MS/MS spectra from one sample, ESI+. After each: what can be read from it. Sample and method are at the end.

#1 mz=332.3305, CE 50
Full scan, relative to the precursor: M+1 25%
strong (>30%): 58.0650 [C3H8N+] 91.0541 [C7H7+] 332.3307 [precursor]
medium (5-30%): 240.2682 [C16H34N+ (C7H8 lost)]
Result: Ion formula C23H42N+; adduct and structure open. Class: Benzene and substituted derivatives. Estimated probability 1.00. Eluted at 502 s.

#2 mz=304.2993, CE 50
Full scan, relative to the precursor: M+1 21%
strong (>30%): 58.0650 [C3H8N+] 91.0541 [C7H7+] 304.2995 [precursor]
medium (5-30%): 212.2374 [C14H30N+ (C7H8 lost)]
weak (<5%): 70.9911 176.9527
Result: Ion formula C21H38N+; adduct and structure open. Class: Benzene and substituted derivatives. Estimated probability 1.00. Eluted at 502 s.

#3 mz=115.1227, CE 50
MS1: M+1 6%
strong (>30%): 72.0807 [C4H10N+ (C2H5N lost)]
medium (5-30%): 44.0495 [C2H6N+ (C4H9N lost)] 55.0542 [C4H7+ (C2H8N2 lost)] 87.0917 [C4H11N2+ (C2H4 lost)] 115.1232 [precursor]
weak (<5%): 70.0656 90.0897 98.0963 [C6H12N+ (NH3 lost)]
Result: C6H15N2+; most likely C6H14N2 as [M+H]+. No structure assigned. Estimated probability 0.74. Eluted at 502 s.
Candidates for C6H14N2 [M+H]+, with the chance of each: 2,4,5-trimethylimidazolidine, CC1NC(C)C(C)N1, p=5%; 2-methyl-1,3-diazepane, CC1NCCCCN1, p=4%; N'-ethenylbutane-1,4-diamine, C=CNCCCCN, p=4%; 2-(aziridin-1-yl)-2-methylpropan-1-amine, CC(C)(CN)N1CC1, p=3%; something else, p=84%

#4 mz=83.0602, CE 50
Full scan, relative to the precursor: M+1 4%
strong (>30%): 42.0338 [C2H4N+ (C2H3N lost)] 83.0602 [precursor]
weak (<5%): 49.0266 70.0858
Result: Ion formula C4H7N2+; adduct and structure open. Estimated probability 0.95. Eluted at 502 s.

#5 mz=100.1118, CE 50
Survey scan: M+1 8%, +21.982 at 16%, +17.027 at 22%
strong (>30%): 100.1120 [precursor]
medium (5-30%): 55.0542 [C4H7+ (C2H7N lost)] 59.9488 83.0855 [C6H11+ (NH3 lost)]
Result: Ion formula C6H14N+; adduct and structure open. Estimated probability 0.99. Eluted at 502 s.

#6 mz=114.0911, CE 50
strong (>30%): 44.0495 [C2H6N+ (C4H6O lost)] 72.0808 [C4H10N+ (C2H2O lost)] 114.0913 [precursor]
medium (5-30%): 43.0178 [C2H3O+ (C4H9N lost)] 86.0603 [C4H8NO+ (C2H4 lost)]
Result: Ion formula C6H12NO+; adduct and structure open. Estimated probability 0.97. Eluted at 502 s.

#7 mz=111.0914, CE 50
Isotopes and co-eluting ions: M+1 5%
strong (>30%): 111.0916 [precursor]
medium (5-30%): 70.0650 [C4H8N+ (C2H3N lost)]
weak (<5%): 42.0337 [C2H4N+ (C4H7N lost)] 80.0666
Result: Ion formula C6H11N2+; adduct and structure open. Estimated probability 0.99. Eluted at 503 s.

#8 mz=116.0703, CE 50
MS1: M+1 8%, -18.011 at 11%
strong (>30%): 70.0650 [C4H8N+ (CH2O2 lost)] 72.0809 [C4H10N+ (CO2 lost)]
medium (5-30%): 48.9882 58.0651 [C3H8N+ (C2H2O2 lost)] 98.0963 116.0707 [precursor]
Result: Ion formula C5H10NO2+; adduct and structure open. Class: Carboxylic acids and derivatives. Estimated probability 1.00. Eluted at 503 s.
Candidates for C5H9NO2 [M+H]+, with the chance of each: Proline, O=C(O)C1CCCN1, p=26%; something else, p=74%

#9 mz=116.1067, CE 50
strong (>30%): 70.0650 [C4H8N+ (C2H6O lost)] 72.0808 [C4H10N+ (C2H4O lost)]
medium (5-30%): 52.8928 65.8882
Result: Ion formula C6H14NO+; adduct and structure open. Estimated probability 1.00. Eluted at 504 s.

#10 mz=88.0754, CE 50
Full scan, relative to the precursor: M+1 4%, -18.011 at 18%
strong (>30%): 43.0178 [C2H3O+ (C2H7N lost)] 70.0651 [C4H8N+ (H2O lost)] 88.0757 [precursor]
medium (5-30%): 43.0542 [C3H7+ (CH3NO lost)]
Result: C4H10NO+; most likely C4H9NO as [M+H]+. No structure assigned. Estimated probability 0.93. Eluted at 505 s.
Candidates for C4H9NO [M+H]+, with the chance of each: 3-aminobutan-2-one, CC(=O)C(C)N, p=19%; something else, p=81%

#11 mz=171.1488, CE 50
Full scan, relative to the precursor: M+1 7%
strong (>30%): 46.0650 [C2H8N+] 55.0542 [C4H7+] 72.0443 [C3H6NO+ (C6H13N lost)] 89.0712 [C3H9N2O+ (C6H10 lost)] 171.1494 [precursor]
medium (5-30%): 83.0853 [C6H11+ (*C1CCCCC1)] 87.9841 106.0996
Result: [M+H]+ of C9H18N2O: 3-Cyclohexyl-1,1-dimethylurea, CN(C)C(=O)NC1CCCCC1. Class: Organic carbonic acids and derivatives. Estimated probability 0.92. Eluted at 506 s.
Candidates for C9H18N2O [M+H]+, with the chance of each: 3-Cyclohexyl-1,1-dimethylurea, CN(C)C(=O)NC1CCCCC1, p=92%; something else, p=8%

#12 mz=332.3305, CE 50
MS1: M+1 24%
strong (>30%): 58.0650 [C3H8N+] 91.0541 [C7H7+] 332.3308 [precursor]
medium (5-30%): 240.2684 [C16H34N+ (C7H8 lost)]
Result: [M]+ of C23H42N: Benzyl-dimethyl-tetradecylammonium, CCCCCCCCCCCCCC[N+](C)(C)Cc1ccccc1, or an isomer much like it. Class: Benzene and substituted derivatives. Estimated probability 0.97. Eluted at 507 s.
Candidates for C23H42N [M]+, with the chance of each: Benzyl-dimethyl-tetradecylammonium, CCCCCCCCCCCCCC[N+](C)(C)Cc1ccccc1, p=97%; something else, p=3%

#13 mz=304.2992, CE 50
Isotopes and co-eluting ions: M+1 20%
strong (>30%): 58.0650 [C3H8N+] 91.0541 [C7H7+] 304.2992 [precursor]
medium (5-30%): 212.2360
weak (<5%): 63.0708 64.9942
Result: [M]+ of C21H38N: Benzododecinium, CCCCCCCCCCCC[N+](C)(C)Cc1ccccc1, or an isomer much like it. Class: Benzene and substituted derivatives. Estimated probability 0.97. Eluted at 507 s.
Candidates for C21H38N [M]+, with the chance of each: Benzododecinium, CCCCCCCCCCCC[N+](C)(C)Cc1ccccc1, p=97%; something else, p=3%

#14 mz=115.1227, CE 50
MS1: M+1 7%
strong (>30%): 72.0807 [C4H10N+ (C2H5N lost)]
medium (5-30%): 55.0541 [C4H7+ (C2H8N2 lost)] 115.1230 [precursor]
weak (<5%): 44.0496 [C2H6N+ (C4H9N lost)] 70.0652 98.0968 [C6H12N+ (NH3 lost)] 102.1074
Result: C6H15N2+; most likely C6H14N2 as [M+H]+. No structure assigned. Estimated probability 0.74. Eluted at 507 s.
Candidates for C6H14N2 [M+H]+, with the chance of each: 2,4,5-trimethylimidazolidine, CC1NC(C)C(C)N1, p=5%; 2-methyl-1,3-diazepane, CC1NCCCCN1, p=4%; N'-ethenylbutane-1,4-diamine, C=CNCCCCN, p=4%; 2-(aziridin-1-yl)-2-methylpropan-1-amine, CC(C)(CN)N1CC1, p=3%; something else, p=84%

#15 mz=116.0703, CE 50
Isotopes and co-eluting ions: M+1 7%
strong (>30%): 70.0650 [C4H8N+ pyrrolinium (proline/pyrrolidine immonium)] 72.0807 [C4H10N+ (CO2 lost)] 116.0705 [precursor]
medium (5-30%): 59.0392 73.0838 80.1124 98.0966
Result: [M+H]+ of C5H9NO2: Proline, O=C(O)C1CCCN1. Class: Carboxylic acids and derivatives. Estimated probability 0.93. Eluted at 508 s.
Candidates for C5H9NO2 [M+H]+, with the chance of each: Proline, O=C(O)C1CCCN1, p=93%; something else, p=7%

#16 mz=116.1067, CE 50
strong (>30%): 70.0651 [C4H8N+ (C2H6O lost)] 72.0808 [C4H10N+ (C2H4O lost)]
medium (5-30%): 62.9473 73.0838
Result: Ion formula C6H14NO+; adduct and structure open. Estimated probability 1.00. Eluted at 510 s.

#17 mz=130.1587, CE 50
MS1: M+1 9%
strong (>30%): 57.0698 [C4H9+ (C4H11N lost)] 130.1589 [precursor]
medium (5-30%): 41.0385 [C3H5+ (C5H15N lost)] 74.0965 [C4H12N+ (C4H8 lost)] 84.0809
weak (<5%): 117.0686
Result: Ion formula C8H20N+; adduct and structure open. Class: Organonitrogen compounds. Estimated probability 1.00. Eluted at 511 s.

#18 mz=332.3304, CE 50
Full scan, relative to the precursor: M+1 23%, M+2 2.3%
strong (>30%): 58.0650 [C3H8N+] 91.0541 [C7H7+] 332.3306 [precursor]
medium (5-30%): 240.2683 [C16H34N+ (C7H8 lost)]
Result: Ion formula C23H42N+; adduct and structure open. Class: Benzene and substituted derivatives. Estimated probability 1.00. Eluted at 511 s.

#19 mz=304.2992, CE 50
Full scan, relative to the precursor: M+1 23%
strong (>30%): 58.0650 [C3H8N+] 91.0540 [C7H7+] 304.2996 [precursor]
medium (5-30%): 212.2376 [C14H30N+ (C7H8 lost)]
weak (<5%): 172.2148 198.1736 242.1540 285.1587
Result: Ion formula C21H38N+; adduct and structure open. Class: Benzene and substituted derivatives. Estimated probability 1.00. Eluted at 512 s.

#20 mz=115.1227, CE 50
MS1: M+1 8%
strong (>30%): 72.0807 [C4H10N+ (C2H5N lost)]
medium (5-30%): 55.0541 [C4H7+ (C2H8N2 lost)] 98.0963 [C6H12N+ (NH3 lost)] 115.1231 [precursor]
weak (<5%): 41.9040 44.0494 [C2H6N+ (C4H9N lost)] 55.0201 70.0651 [C4H8N+ (C2H7N lost)] 109.9252
Result: C6H15N2+; most likely C6H14N2 as [M+H]+. No structure assigned. Estimated probability 0.74. Eluted at 512 s.
Candidates for C6H14N2 [M+H]+, with the chance of each: 2,4,5-trimethylimidazolidine, CC1NC(C)C(C)N1, p=5%; 2-methyl-1,3-diazepane, CC1NCCCCN1, p=4%; N'-ethenylbutane-1,4-diamine, C=CNCCCCN, p=4%; 2-(aziridin-1-yl)-2-methylpropan-1-amine, CC(C)(CN)N1CC1, p=3%; something else, p=84%

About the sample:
Instrument: Thermo Orbitrap Exploris 240
Run type: blank
Dataset: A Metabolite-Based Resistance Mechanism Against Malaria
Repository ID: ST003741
